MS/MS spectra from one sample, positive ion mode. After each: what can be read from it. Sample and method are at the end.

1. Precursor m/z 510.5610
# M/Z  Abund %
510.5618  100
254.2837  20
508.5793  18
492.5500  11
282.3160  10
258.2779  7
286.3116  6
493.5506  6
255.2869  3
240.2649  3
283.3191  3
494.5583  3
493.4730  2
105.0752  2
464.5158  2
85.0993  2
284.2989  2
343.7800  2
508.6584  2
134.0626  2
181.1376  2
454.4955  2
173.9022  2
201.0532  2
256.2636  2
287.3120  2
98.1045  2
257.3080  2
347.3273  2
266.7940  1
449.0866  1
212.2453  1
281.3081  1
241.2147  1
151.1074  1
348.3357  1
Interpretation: Ion formula C34H72NO+; adduct and structure open. RT = 11.1 min.
Assigned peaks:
  m/z 510.5618 precursor
  m/z 492.5500 C34H70N+ loss of H2O
  m/z 464.5158 C32H66N+ loss of C2H6O
  m/z 454.4955 C30H64NO+ loss of C4H8
  m/z 286.3116 C18H40NO+
  m/z 282.3160 C19H40N+
  m/z 258.2779 C16H36NO+
  m/z 256.2636 C16H34NO+
  m/z 254.2837 C17H36N+
Structure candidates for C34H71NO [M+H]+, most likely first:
  0.15 N-hexadecyl-N-octadecylhydroxylamine, CCCCCCCCCCCCCCCCCCN(O)CCCCCCCCCCCCCCCC
  0.06 N,N-di(heptadecyl)hydroxylamine, CCCCCCCCCCCCCCCCCN(O)CCCCCCCCCCCCCCCCC
  0.05 1-(octadecylamino)hexadecan-2-ol, CCCCCCCCCCCCCCCCCCNCC(O)CCCCCCCCCCCCCC
  0.74 not listed

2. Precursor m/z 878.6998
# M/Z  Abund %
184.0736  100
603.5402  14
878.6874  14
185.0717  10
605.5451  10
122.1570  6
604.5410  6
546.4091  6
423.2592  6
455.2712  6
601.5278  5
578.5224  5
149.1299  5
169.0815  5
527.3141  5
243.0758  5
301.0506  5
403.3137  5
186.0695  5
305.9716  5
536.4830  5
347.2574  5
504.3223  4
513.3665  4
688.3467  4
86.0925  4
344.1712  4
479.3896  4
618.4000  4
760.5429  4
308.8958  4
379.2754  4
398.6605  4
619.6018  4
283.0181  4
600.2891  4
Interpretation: Lipid: PC O-44:5 (C52H96NO7P, [M+H]+). Only the total of carbons and double bonds is known. RT = 8.5 min.
Assigned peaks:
  m/z 546.4091 C33H57NO3P+
  m/z 527.3141 C28H48O7P+
  m/z 479.3896 C33H51O2+
  m/z 347.2574 C22H35O3+
  m/z 184.0736 C5H15NO4P+

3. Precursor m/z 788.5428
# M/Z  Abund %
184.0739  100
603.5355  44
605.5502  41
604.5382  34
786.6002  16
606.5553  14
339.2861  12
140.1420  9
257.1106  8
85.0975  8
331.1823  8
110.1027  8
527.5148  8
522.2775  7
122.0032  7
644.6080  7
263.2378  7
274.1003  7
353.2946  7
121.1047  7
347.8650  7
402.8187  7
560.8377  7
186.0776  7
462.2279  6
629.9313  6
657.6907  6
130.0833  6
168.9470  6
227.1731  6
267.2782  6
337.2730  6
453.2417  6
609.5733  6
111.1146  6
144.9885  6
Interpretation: Level 3: PS 36:2 | C42H78NO10P | [M+H]+. RT = 13.4 min.
Assigned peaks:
  m/z 605.5502 C39H73O4+
  m/z 604.5382 C35H75NO4P+
  m/z 603.5355 C39H71O4+
  m/z 527.5148 C37H67O+
  m/z 337.2730 C21H37O3+
  m/z 263.2378 C18H31O+
  m/z 144.9885 CH6O6P+

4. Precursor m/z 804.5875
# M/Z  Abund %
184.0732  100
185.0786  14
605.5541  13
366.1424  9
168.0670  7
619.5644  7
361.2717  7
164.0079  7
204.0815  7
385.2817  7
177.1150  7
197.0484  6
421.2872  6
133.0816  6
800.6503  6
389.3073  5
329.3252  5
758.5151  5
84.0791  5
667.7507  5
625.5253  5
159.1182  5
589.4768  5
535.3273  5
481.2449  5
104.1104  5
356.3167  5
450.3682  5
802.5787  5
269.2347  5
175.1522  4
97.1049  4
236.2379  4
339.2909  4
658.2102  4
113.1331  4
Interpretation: Level 4: C47H83NO7P+. RT = 8.3 min.
Assigned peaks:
  m/z 619.5644 C40H75O4+
  m/z 605.5541 C42H71NO+•
  m/z 589.4768 C37H66O3P+
  m/z 450.3682 C24H53NO4P+
  m/z 361.2717 C23H37O3+
  m/z 356.3167 C21H42NO3+
  m/z 339.2909 C21H39O3+
  m/z 236.2379 C16H30N+
  m/z 204.0815 C15H10N+
  m/z 184.0732 C5H15NO4P+
  m/z 113.1331 C8H17+

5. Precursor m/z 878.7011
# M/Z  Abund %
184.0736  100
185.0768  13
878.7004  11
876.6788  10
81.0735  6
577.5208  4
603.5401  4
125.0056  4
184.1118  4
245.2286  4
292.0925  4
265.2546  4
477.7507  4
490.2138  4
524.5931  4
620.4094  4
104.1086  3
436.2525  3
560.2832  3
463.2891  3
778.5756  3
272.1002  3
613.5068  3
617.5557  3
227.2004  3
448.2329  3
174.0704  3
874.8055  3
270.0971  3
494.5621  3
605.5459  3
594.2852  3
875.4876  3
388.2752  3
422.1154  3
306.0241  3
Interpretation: [M+H]+ of PC O-44:5, C52H96NO7P (rule-based lipid annotation). Only the total of carbons and double bonds is known. RT = 9.2 min.
Assigned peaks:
  m/z 878.7004 precursor
  m/z 184.0736 C5H15NO4P+

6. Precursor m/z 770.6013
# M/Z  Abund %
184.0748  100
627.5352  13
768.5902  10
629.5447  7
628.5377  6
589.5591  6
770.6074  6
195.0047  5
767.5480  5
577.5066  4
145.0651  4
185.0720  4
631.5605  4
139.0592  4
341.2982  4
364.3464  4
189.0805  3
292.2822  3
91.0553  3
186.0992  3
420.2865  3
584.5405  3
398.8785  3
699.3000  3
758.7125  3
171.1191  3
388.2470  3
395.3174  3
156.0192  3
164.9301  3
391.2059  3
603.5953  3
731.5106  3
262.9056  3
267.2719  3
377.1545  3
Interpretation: Level 3: PC O-36:3 | C44H84NO7P | [M+H]+. RT = 7.6 min.
Assigned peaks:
  m/z 770.6074 precursor
  m/z 627.5352 C41H71O4+
  m/z 195.0047 C5H8O6P+
  m/z 184.0748 C12H10NO+
  m/z 145.0651 C10H9O+

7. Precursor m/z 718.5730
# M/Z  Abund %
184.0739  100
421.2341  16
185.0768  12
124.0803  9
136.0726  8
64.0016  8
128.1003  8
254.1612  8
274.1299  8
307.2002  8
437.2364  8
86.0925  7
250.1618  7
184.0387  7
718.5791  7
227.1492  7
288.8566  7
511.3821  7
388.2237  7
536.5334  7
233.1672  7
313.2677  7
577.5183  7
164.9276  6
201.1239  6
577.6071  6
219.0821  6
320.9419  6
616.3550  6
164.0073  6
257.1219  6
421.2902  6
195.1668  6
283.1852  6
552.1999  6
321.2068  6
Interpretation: ether phosphatidylcholine; PC O-32:1; C40H80NO7P; [M+H]+. Sum composition; the individual chains are not resolved. RT = 7.1 min.
Assigned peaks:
  m/z 718.5791 precursor
  m/z 577.5183 C37H69O4+
  m/z 421.2341 C20H38O7P+
  m/z 388.2237 C19H35NO5P+
  m/z 321.2068 C19H29O4+
  m/z 184.0739 C5H15NO4P+

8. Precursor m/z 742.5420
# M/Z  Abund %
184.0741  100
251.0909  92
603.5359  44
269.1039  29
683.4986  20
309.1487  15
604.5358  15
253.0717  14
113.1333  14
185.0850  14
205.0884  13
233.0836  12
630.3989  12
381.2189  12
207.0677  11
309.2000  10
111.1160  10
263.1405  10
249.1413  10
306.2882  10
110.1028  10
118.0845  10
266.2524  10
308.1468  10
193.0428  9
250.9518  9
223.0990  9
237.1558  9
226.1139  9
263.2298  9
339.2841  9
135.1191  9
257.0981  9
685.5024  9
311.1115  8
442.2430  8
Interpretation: The ion is best explained as C41H77NO8P+. RT = 11.4 min.
Assigned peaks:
  m/z 683.4986 C39H72O7P+ loss of C2H5NO
  m/z 603.5359 C39H71O4+
  m/z 309.1487 C20H21O3+
  m/z 269.1039 C16H15NO3+•
  m/z 263.1405 C12H24O4P+
  m/z 251.0909 C13H15O5+
  m/z 233.0836 C16H11NO+•
  m/z 207.0677 C14H9NO+•
  m/z 205.0884 C15H11N+•
  m/z 184.0741 C5H15NO4P+
  m/z 113.1333 C8H17+
  m/z 111.1160 C8H15+

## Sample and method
Study organism: Pseudomonas aeruginosa group
Acquired on: maXis
Study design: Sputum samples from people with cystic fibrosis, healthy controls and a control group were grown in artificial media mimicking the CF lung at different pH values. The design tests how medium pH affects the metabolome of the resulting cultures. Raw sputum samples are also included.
Material: sputum (uncultured)
Title: WinCF pH Experiments
